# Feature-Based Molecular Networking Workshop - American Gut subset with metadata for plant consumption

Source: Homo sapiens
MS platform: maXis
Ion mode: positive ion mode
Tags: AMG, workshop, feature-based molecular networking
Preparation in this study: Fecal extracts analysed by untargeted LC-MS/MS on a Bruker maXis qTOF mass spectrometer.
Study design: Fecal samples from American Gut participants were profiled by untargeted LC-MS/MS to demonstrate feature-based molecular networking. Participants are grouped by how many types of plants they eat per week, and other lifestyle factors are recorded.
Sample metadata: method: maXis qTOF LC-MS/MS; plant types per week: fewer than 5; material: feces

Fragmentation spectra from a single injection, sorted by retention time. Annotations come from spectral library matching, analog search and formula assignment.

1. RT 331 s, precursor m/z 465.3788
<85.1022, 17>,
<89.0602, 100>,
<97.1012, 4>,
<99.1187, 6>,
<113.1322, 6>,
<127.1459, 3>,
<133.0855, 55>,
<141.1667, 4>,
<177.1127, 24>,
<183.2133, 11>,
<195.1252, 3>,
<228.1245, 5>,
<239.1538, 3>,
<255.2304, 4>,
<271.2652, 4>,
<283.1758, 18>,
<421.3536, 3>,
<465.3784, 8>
Likely formula C25H52O7 ([M+H]+, ion C25H53O7+). (p = 0.96).
Ranked candidates for C25H52O7 [M+H]+: CCCCCCCCCCCCCOCCOCCOCCOCCOCCOCCO (30%); CC(C)CCCCCCCCCCOCCOCCOCCOCCOCCOCCO (5%); none of these (65%)
Annotated peaks: 465.3784 C25H53O7+ (precursor); 283.1758 C12H27O7+; 113.1322 C8H17+; 97.1012 C7H13+; 85.1022 C6H13+

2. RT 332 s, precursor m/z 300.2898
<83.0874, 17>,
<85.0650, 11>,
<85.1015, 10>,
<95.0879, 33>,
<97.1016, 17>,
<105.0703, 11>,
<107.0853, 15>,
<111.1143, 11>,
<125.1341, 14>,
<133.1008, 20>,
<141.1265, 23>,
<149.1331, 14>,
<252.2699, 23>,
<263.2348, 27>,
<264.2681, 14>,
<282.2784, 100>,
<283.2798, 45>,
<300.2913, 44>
Likely formula C18H37NO2 ([M+H]+, ion C18H38NO2+). (p = 1.00).
Annotated peaks: 300.2913 C18H38NO2+ (precursor); 282.2784 C18H36NO+ loss of H2O; 264.2681 C18H34N+ loss of 2 H2O; 252.2699 C17H34N+ loss of CH4O2; 149.1331 C11H17+; 133.1008 C10H13+; 107.0853 C8H11+; 105.0703 C8H9+; 97.1016 C7H13+; 85.1015 C6H13+; 85.0650 C5H9O+

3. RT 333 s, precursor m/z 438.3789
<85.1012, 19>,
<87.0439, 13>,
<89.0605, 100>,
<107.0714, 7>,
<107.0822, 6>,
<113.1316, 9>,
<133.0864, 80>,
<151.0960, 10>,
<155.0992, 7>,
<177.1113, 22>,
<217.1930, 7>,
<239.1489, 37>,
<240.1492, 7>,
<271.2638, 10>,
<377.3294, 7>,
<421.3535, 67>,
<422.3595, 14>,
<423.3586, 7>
Likely formula C23H48O6 ([M+NH4]+, ion C23H52NO6+). Class: Organooxygen compounds. (p = 0.96).
Ranked candidates for C23H48O6 [M+NH4]+: 2-[2-[2-[2-(2-tridecoxyethoxy)ethoxy]ethoxy]ethoxy]ethanol, CCCCCCCCCCCCCOCCOCCOCCOCCOCCO (30%); none of these (70%)
Annotated peaks: 421.3535 C23H49O6+ loss of NH3; 377.3294 C21H45O5+ loss of C2H7NO; 239.1489 C10H23O6+; 151.0960 C6H15O4+; 113.1316 C8H17+; 107.0714 C4H11O3+; 87.0439 C4H7O2+; 85.1012 C6H13+

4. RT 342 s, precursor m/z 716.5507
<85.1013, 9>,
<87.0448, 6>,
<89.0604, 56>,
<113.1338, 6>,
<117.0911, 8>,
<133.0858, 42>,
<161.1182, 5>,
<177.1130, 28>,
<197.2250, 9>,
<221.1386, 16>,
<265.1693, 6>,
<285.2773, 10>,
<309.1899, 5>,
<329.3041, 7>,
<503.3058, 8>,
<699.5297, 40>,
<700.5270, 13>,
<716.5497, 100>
The ion is C36H78NO12+. (p = 0.95).
Annotated peaks: 716.5497 C36H78NO12+ (precursor); 700.5270 C35H74NO12+ loss of CH4; 699.5297 C36H75O12+ loss of NH3; 503.3058 C22H47O12+; 329.3041 C20H41O3+; 309.1899 C14H29O7+; 265.1693 C15H23NO3+•; 221.1386 C10H21O5+; 177.1130 C8H17O4+; 161.1182 C8H17O3+; 133.0858 C6H13O3+; 117.0911 C6H13O2+; 113.1338 C8H17+; 89.0604 C4H9O2+; 87.0448 C4H7O2+; 85.1013 C6H13+

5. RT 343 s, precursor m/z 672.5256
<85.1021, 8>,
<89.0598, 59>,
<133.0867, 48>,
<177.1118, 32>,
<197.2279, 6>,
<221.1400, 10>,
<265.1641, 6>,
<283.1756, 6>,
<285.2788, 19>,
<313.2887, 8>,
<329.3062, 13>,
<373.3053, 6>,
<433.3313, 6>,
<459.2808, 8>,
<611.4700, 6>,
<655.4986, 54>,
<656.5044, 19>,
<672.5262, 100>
Likely formula C34H70O11 ([M+NH4]+, ion C34H74NO11+). (p = 0.92).
Ranked candidates for C34H70O11 [M+NH4]+: CCCCCCCCCCCCCCOCCOCCOCCOCCOCCOCCOCCOCCOCCOCCO (49%); none of these (51%)
Annotated peaks: 672.5262 C34H74NO11+ (precursor); 655.4986 C34H71O11+ loss of NH3; 459.2808 C20H43O11+; 329.3062 C20H41O3+; 313.2887 C23H37+; 285.2788 C18H37O2+; 283.1756 C12H27O7+; 265.1641 C12H25O6+; 221.1400 C10H21O5+; 197.2279 C14H29+; 177.1118 C8H17O4+; 133.0867 C6H13O3+; 89.0598 C4H9O2+; 85.1021 C6H13+

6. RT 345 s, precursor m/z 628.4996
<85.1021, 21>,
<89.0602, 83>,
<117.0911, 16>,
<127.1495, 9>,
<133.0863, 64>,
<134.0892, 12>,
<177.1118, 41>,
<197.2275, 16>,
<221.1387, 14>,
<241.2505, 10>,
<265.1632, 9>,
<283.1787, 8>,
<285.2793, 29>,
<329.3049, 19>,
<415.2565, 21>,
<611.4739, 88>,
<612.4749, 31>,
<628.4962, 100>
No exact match. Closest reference: Polidocanol, CCCCCCCCCCCCOCCOCCOCCOCCOCCOCCOCCOCCOCCO ([M+NH4]+ 600.4681), shifted by +28.0313 (+C2H4). That gives C32H66O10 ([M+NH4]+). Treat the relationship as a lead only.
Annotated peaks: 628.4962 C32H70NO10+ (precursor); 611.4739 C32H67O10+ loss of NH3; 415.2565 C18H39O10+; 329.3049 C20H41O3+; 285.2793 C18H37O2+; 221.1387 C10H21O5+; 197.2275 C14H29+; 177.1118 C8H17O4+; 133.0863 C6H13O3+; 127.1495 C9H19+; 117.0911 C6H13O2+; 89.0602 C4H9O2+; 85.1021 C6H13+

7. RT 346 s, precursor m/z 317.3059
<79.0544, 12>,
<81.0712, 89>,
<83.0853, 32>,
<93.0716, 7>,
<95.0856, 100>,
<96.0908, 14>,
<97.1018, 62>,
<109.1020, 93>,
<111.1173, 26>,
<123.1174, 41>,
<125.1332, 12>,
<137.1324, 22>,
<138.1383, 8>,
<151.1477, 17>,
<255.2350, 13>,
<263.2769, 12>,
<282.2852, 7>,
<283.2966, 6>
Likely formula C19H40O3 ([M+H]+, ion C19H41O3+). Class: Fatty Acyls. (p = 0.98).
Annotated peaks: 151.1477 C11H19+; 137.1324 C10H17+; 125.1332 C9H17+; 123.1174 C9H15+; 111.1173 C8H15+; 109.1020 C8H13+; 97.1018 C7H13+; 95.0856 C7H11+; 83.0853 C6H11+; 81.0712 C6H9+; 79.0544 C6H7+

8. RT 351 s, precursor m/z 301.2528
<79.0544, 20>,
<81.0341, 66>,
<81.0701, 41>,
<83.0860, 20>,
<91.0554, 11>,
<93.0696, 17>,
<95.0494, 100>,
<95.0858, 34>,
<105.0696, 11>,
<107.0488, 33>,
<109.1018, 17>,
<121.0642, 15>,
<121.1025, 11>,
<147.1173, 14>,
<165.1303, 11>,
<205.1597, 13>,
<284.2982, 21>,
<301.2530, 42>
The ion is C21H33O+. (p = 0.99).
Annotated peaks: 301.2530 C21H33O+ (precursor); 205.1597 C14H21O+ loss of C7H12; 147.1173 C11H15+; 121.1025 C9H13+; 121.0642 C8H9O+; 109.1018 C8H13+; 107.0488 C7H7O+; 105.0696 C8H9+; 95.0858 C7H11+; 95.0494 C6H7O+; 93.0696 C7H9+; 91.0554 C7H7+; 83.0860 C6H11+; 81.0701 C6H9+; 81.0341 C5H5O+; 79.0544 C6H7+

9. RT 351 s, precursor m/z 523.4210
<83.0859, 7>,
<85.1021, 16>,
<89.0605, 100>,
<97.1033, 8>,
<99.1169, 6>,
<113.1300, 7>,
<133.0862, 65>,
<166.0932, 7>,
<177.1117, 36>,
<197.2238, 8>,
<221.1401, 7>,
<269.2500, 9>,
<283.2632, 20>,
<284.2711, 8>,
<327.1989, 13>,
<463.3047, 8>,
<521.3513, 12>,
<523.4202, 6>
Likely formula C28H58O8 ([M+H]+, ion C28H59O8+). Class: Organooxygen compounds. (p = 0.95).
Ranked candidates for C28H58O8 [M+H]+: CCCCCCCCCCCCCCOCCOCCOCCOCCOCCOCCOCCO (37%); none of these (63%)
Annotated peaks: 523.4202 C28H59O8+ (precursor); 283.2632 C18H35O2+; 269.2500 C17H33O2+; 99.1169 C7H15+; 85.1021 C6H13+; 83.0859 C6H11+

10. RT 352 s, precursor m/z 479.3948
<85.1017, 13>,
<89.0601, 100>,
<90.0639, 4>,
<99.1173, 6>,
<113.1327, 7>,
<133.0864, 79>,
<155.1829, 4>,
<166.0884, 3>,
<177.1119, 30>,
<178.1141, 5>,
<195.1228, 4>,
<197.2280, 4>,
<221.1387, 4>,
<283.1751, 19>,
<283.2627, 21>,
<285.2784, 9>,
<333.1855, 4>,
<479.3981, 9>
Likely formula C26H54O7 ([M+H]+, ion C26H55O7+). (p = 0.97).
Ranked candidates for C26H54O7 [M+H]+: 3,6,9,12,15,18-Hexaoxadotriacontan-1-ol, CCCCCCCCCCCCCCOCCOCCOCCOCCOCCOCCO (47%); none of these (53%)
Annotated peaks: 479.3981 C26H55O7+ (precursor); 285.2784 C18H37O2+; 283.1751 C12H27O7+; 197.2280 C14H29+; 113.1327 C8H17+; 99.1173 C7H15+; 85.1017 C6H13+

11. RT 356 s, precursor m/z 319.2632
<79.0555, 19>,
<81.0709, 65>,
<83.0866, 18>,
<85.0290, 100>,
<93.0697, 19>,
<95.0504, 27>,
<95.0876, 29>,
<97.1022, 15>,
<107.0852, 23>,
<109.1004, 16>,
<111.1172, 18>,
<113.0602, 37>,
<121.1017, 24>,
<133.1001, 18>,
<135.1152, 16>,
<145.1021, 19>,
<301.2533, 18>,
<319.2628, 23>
The ion is C21H35O2+. (p = 1.00).
Annotated peaks: 319.2628 C21H35O2+ (precursor); 301.2533 C21H33O+ loss of H2O; 145.1021 C11H13+; 121.1017 C9H13+; 113.0602 C6H9O2+; 111.1172 C8H15+; 109.1004 C8H13+; 107.0852 C8H11+; 97.1022 C7H13+; 95.0504 C6H7O+; 93.0697 C7H9+; 85.0290 C4H5O2+; 83.0866 C6H11+; 81.0709 C6H9+; 79.0555 C6H7+

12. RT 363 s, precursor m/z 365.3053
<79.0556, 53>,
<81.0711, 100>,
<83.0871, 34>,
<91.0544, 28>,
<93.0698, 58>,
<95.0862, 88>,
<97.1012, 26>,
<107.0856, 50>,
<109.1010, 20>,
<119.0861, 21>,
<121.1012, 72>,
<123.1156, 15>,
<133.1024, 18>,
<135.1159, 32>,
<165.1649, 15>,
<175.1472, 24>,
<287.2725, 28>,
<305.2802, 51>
The ion is C23H41O3+. (p = 1.00).
Annotated peaks: 287.2725 C21H35+ loss of C2H6O3; 165.1649 C12H21+; 133.1024 C10H13+; 121.1012 C9H13+; 119.0861 C9H11+; 109.1010 C8H13+; 107.0856 C8H11+; 97.1012 C7H13+; 95.0862 C7H11+; 93.0698 C7H9+; 91.0544 C7H7+; 81.0711 C6H9+; 79.0556 C6H7+

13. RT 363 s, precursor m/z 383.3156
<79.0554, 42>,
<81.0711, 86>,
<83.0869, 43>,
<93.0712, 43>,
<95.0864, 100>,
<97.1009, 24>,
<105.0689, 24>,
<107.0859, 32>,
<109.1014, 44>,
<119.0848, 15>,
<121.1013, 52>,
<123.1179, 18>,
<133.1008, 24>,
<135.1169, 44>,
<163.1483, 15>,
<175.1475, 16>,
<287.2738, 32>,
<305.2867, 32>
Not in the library, but it fragments like Avocadene 2-acetate (C=CCCCCCCCCCCCC(O)CC(CO)OC(C)=O) offset by +54.0470 = +C4H6. That gives C23H42O4 ([M+H]+). The scaffold is a hypothesis.
Annotated peaks: 305.2867 C21H37O+ loss of C2H6O3; 287.2738 C21H35+ loss of C2H8O4; 175.1475 C13H19+; 163.1483 C12H19+; 135.1169 C10H15+; 133.1008 C10H13+; 123.1179 C9H15+; 121.1013 C9H13+; 109.1014 C8H13+; 107.0859 C8H11+; 97.1009 C7H13+; 95.0864 C7H11+; 93.0712 C7H9+; 83.0869 C6H11+; 81.0711 C6H9+; 79.0554 C6H7+

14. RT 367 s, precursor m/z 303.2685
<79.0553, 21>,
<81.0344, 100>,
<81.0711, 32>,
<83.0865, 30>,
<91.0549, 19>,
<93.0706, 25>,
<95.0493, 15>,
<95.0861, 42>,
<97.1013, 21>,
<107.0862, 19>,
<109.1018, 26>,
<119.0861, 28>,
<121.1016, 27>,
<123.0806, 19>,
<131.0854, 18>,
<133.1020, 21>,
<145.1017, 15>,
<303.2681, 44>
The ion is C21H35O+. (p = 1.00).
Ranked candidates for C21H34O [M+H]+: 2-[(8Z,11Z)-heptadeca-8,11-dienyl]furan, CCCCCC=CCC=CCCCCCCCc1ccco1 (11%); none of these (89%)
Annotated peaks: 303.2681 C21H35O+ (precursor); 145.1017 C11H13+; 133.1020 C10H13+; 131.0854 C10H11+; 123.0806 C8H11O+; 121.1016 C9H13+; 119.0861 C9H11+; 109.1018 C8H13+; 107.0862 C8H11+; 97.1013 C7H13+; 95.0861 C7H11+; 95.0493 C6H7O+; 93.0706 C7H9+; 91.0549 C7H7+; 83.0865 C6H11+; 81.0711 C6H9+; 81.0344 C5H5O+; 79.0553 C6H7+

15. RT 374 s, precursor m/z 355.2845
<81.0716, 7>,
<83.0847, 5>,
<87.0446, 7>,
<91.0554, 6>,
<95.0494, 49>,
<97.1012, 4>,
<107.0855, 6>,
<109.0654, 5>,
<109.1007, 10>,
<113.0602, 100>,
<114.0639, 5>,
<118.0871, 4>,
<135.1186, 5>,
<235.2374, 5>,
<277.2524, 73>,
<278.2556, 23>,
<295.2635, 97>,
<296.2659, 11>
Likely formula C21H38O4 ([M+H]+, ion C21H39O4+). (p = 0.96).
Ranked candidates for C21H38O4 [M+H]+: Persenone B, CCCCCCCCCCCCCC=CC(=O)CC(O)COC(C)=O (45%); C=CCCCCCCCC(O)C1CC(OC(C)=O)C(CCCCC)O1 (3%); none of these (52%)
Annotated peaks: 295.2635 C19H35O2+ loss of C2H4O2; 277.2524 C19H33O+ loss of C2H6O3; 113.0602 C6H9O2+; 109.1007 C8H13+; 109.0654 C7H9O+; 107.0855 C8H11+; 97.1012 C7H13+; 95.0494 C6H7O+; 91.0554 C7H7+; 87.0446 C4H7O2+; 83.0847 C6H11+

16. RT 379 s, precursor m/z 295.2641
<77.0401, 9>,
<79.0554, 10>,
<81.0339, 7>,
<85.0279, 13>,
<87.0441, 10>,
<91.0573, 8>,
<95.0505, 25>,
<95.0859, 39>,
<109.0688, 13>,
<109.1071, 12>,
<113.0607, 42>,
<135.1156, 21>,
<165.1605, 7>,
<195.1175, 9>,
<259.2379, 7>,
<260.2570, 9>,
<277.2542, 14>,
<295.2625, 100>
The ion is C19H35O2+. (p = 0.99).
Annotated peaks: 295.2625 C19H35O2+ (precursor); 277.2542 C19H33O+ loss of H2O; 113.0607 C6H9O2+; 95.0859 C7H11+; 95.0505 C6H7O+; 87.0441 C4H7O2+; 85.0279 C4H5O2+; 81.0339 C5H5O+; 79.0554 C6H7+

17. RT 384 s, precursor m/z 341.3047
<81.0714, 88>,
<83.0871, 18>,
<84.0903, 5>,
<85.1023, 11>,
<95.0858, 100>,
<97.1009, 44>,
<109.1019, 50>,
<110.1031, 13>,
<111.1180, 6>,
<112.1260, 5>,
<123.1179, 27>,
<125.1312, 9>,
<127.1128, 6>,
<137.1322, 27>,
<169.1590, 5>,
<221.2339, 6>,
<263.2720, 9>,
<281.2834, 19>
The ion is C21H41O3+. (p = 0.99).
Annotated peaks: 281.2834 C19H37O+ loss of C2H4O2; 169.1590 C11H21O+; 137.1322 C10H17+; 127.1128 C8H15O+; 123.1179 C9H15+; 111.1180 C8H15+; 109.1019 C8H13+; 97.1009 C7H13+; 95.0858 C7H11+; 85.1023 C6H13+

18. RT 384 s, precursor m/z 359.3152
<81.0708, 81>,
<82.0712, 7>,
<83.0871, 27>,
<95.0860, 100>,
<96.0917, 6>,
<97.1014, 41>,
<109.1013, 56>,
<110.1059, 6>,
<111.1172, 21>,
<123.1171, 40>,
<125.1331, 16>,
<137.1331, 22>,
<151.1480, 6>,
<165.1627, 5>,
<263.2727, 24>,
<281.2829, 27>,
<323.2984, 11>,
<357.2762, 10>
Likely formula C21H42O4 ([M+H]+, ion C21H43O4+). (p = 0.98).
Ranked candidates for C21H42O4 [M+H]+: CCCCCCCCCCCCCCCC(O)CC(O)COC(C)=O (in silico) (15%); none of these (85%)
Annotated peaks: 281.2829 C19H37O+ loss of C2H6O3; 263.2727 C19H35+ loss of C2H8O4; 151.1480 C11H19+; 137.1331 C10H17+; 125.1331 C9H17+; 123.1171 C9H15+; 111.1172 C8H15+; 109.1013 C8H13+; 97.1014 C7H13+; 95.0860 C7H11+; 81.0708 C6H9+

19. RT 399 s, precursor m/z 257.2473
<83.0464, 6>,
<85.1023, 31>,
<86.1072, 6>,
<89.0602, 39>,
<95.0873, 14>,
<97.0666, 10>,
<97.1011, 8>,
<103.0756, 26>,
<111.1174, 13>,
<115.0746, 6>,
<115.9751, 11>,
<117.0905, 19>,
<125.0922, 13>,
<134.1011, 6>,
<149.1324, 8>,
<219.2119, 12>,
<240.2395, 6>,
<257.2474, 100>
The ion is C16H33O2+. (p = 1.00).
Annotated peaks: 257.2474 C16H33O2+ (precursor); 117.0905 C6H13O2+; 115.0746 C6H11O2+; 111.1174 C8H15+; 103.0756 C5H11O2+; 97.1011 C7H13+; 85.1023 C6H13+

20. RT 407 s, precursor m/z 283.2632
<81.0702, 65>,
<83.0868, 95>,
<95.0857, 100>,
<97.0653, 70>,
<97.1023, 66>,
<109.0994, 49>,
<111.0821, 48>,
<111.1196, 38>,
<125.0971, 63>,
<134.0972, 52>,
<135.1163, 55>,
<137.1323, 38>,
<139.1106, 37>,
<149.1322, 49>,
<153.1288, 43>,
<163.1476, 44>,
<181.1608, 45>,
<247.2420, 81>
The ion is C18H35O2+. Possibly formed in the source. (p = 1.00).
Annotated peaks: 247.2420 C18H31+ loss of 2 H2O; 153.1288 C10H17O+; 149.1322 C11H17+; 137.1323 C10H17+; 135.1163 C10H15+; 125.0971 C8H13O+; 97.1023 C7H13+; 97.0653 C6H9O+; 95.0857 C7H11+; 83.0868 C6H11+; 81.0702 C6H9+

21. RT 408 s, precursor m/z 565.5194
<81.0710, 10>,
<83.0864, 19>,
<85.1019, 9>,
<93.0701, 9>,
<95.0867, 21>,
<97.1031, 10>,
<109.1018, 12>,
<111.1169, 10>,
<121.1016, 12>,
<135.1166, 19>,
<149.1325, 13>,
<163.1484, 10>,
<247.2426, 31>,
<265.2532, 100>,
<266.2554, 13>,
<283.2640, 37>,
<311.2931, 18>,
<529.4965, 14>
The ion is C36H69O4+. (p = 1.00).
Annotated peaks: 529.4965 C36H65O2+ loss of 2 H2O; 311.2931 C20H39O2+; 283.2640 C18H35O2+; 265.2532 C18H33O+; 247.2426 C18H31+; 163.1484 C12H19+; 149.1325 C11H17+; 135.1166 C10H15+; 121.1016 C9H13+; 111.1169 C8H15+; 109.1018 C8H13+; 95.0867 C7H11+; 93.0701 C7H9+; 85.1019 C6H13+; 83.0864 C6H11+; 81.0710 C6H9+

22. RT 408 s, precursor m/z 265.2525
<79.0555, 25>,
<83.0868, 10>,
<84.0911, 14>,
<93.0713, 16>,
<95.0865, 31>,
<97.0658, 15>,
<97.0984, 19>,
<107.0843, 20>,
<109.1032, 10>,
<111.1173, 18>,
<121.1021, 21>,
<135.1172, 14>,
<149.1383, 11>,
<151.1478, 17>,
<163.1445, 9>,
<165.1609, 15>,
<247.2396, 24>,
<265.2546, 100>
The ion is C18H33O+. Possibly formed in the source. (p = 1.00).
Annotated peaks: 265.2546 C18H33O+ (precursor); 151.1478 C11H19+; 135.1172 C10H15+; 121.1021 C9H13+; 111.1173 C8H15+; 97.0658 C6H9O+; 95.0865 C7H11+; 93.0713 C7H9+; 83.0868 C6H11+; 79.0555 C6H7+

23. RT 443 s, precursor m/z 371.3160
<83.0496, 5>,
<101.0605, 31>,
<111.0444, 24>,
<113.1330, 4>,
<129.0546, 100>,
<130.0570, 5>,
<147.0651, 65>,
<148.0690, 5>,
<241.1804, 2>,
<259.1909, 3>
Putatively Di(2-ethylhexyl) adipate (C22H42O4, [M+H]+): C(CC)(CCCC)COC(=O)CCCCC(=O)OCC(CC)CCCC.
Annotated peaks: 259.1909 C14H27O4+ (*OC(=O)CCCCC(=O)OCC(CC)CCCC); 241.1804 C14H25O3+ (*C(=O)CCCCC(=O)OCC(CC)CCCC); 147.0651 C6H11O4+; 129.0546 C6H9O3+; 111.0444 C6H7O2+; 101.0605 C5H9O2+

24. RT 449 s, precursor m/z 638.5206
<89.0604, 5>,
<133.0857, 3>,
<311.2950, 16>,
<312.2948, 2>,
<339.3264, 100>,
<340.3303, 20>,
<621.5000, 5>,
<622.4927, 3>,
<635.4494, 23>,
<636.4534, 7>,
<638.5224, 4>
Likely formula C34H68O9 ([M+NH4]+, ion C34H72NO9+). (p = 0.93).
Ranked candidates for C34H68O9 [M+NH4]+: CCCCCCCCCCCCCCCCCCCC(=O)OCCOCCOCCOCCOCCOCCOCCO (in silico) (18%); CCCCCCCCC=CCCCCCCCCOCCOCCOCCOCCOCCOCCOCCOCCO (7%); none of these (75%)
Annotated peaks: 638.5224 C34H72NO9+ (precursor); 621.5000 C34H69O9+ loss of NH3; 339.3264 C22H43O2+; 311.2950 C20H39O2+

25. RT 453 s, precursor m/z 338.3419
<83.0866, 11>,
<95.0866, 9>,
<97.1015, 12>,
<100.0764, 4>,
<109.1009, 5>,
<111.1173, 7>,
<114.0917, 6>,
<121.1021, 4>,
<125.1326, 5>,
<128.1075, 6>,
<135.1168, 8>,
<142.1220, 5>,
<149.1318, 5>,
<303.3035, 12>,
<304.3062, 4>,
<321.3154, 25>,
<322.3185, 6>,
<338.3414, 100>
C22H43NO, seen as [M+H]+: FA 22:1 amide.
Annotated peaks: 338.3414 C22H44NO+ (precursor); 321.3154 C22H41O+ loss of NH3; 303.3035 C22H39+ loss of H2O + NH3; 149.1318 C11H17+; 142.1220 C8H16NO+; 135.1168 C10H15+; 128.1075 C7H14NO+; 125.1326 C9H17+; 121.1021 C9H13+; 114.0917 C6H12NO+; 111.1173 C8H15+; 109.1009 C8H13+; 100.0764 C5H10NO+; 97.1015 C7H13+; 95.0866 C7H11+; 83.0866 C6H11+

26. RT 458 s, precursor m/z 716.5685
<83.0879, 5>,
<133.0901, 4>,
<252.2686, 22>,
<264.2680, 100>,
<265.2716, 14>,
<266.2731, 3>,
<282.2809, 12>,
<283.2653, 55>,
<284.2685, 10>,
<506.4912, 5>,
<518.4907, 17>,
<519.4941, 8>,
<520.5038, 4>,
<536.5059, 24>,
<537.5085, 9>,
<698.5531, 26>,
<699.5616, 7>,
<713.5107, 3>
Level 3: C40H77NO9 | [M+H]+ | HexCer 34:1;O3 or isomer.
Annotated peaks: 536.5059 C34H66NO3+; 518.4907 C34H64NO2+; 506.4912 C33H64NO2+; 282.2809 C18H36NO+; 264.2680 C18H34N+; 252.2686 C17H34N+

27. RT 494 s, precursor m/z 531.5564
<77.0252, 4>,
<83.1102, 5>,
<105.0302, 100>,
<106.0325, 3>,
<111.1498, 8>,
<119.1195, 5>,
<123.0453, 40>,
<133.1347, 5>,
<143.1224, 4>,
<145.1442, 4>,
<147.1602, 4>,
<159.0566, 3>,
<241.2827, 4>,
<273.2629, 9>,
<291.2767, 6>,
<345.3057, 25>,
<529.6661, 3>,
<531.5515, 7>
No confident match or formula.

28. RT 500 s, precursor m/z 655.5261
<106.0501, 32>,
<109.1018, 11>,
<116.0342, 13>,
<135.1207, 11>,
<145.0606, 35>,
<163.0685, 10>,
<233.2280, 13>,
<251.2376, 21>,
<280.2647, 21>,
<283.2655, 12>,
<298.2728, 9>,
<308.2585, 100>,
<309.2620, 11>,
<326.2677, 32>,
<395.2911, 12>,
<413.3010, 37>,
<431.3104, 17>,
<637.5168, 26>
Likely formula C37H70N2O7 ([M+H]+, ion C37H71N2O7+). (p = 0.95).
Ranked candidates for C37H70N2O7 [M+H]+: CC(C)CCCCCCCCCCCC(=O)OC(CCCCCCCCCCCC(C)C)CC(=O)NCC(=O)NC(CO)C(=O)O (49%); NAGlySer 15:0/17:0, CCCCCCCCCCCCCCC(=O)OC(CCCCCCCC)CCCCCCCC(=O)NCC(=O)NC(CO)C(=O)O (5%); none of these (46%)
Annotated peaks: 637.5168 C37H69N2O6+ loss of H2O; 431.3104 C22H43N2O6+; 413.3010 C22H41N2O5+; 395.2911 C22H39N2O4+; 326.2677 C19H36NO3+; 308.2585 C19H34NO2+; 298.2728 C18H36NO2+; 283.2655 C18H35O2+; 280.2647 C18H34NO+; 251.2376 C17H31O+; 233.2280 C17H29+; 145.0606 C5H9N2O3+; 116.0342 C4H6NO3+; 109.1018 C8H13+; 106.0501 C3H8NO3+

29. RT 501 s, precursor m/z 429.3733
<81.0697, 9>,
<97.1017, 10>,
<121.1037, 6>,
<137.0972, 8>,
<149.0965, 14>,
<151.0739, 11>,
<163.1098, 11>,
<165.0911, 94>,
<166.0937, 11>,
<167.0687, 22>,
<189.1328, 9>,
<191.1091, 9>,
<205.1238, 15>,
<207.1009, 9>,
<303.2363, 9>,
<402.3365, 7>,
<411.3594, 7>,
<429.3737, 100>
The ion is C29H49O2+. (p = 0.99).
Annotated peaks: 429.3737 C29H49O2+ (precursor); 205.1238 C13H17O2+; 165.0911 C10H13O2+; 149.0965 C10H13O+; 137.0972 C9H13O+; 97.1017 C7H13+; 81.0697 C6H9+
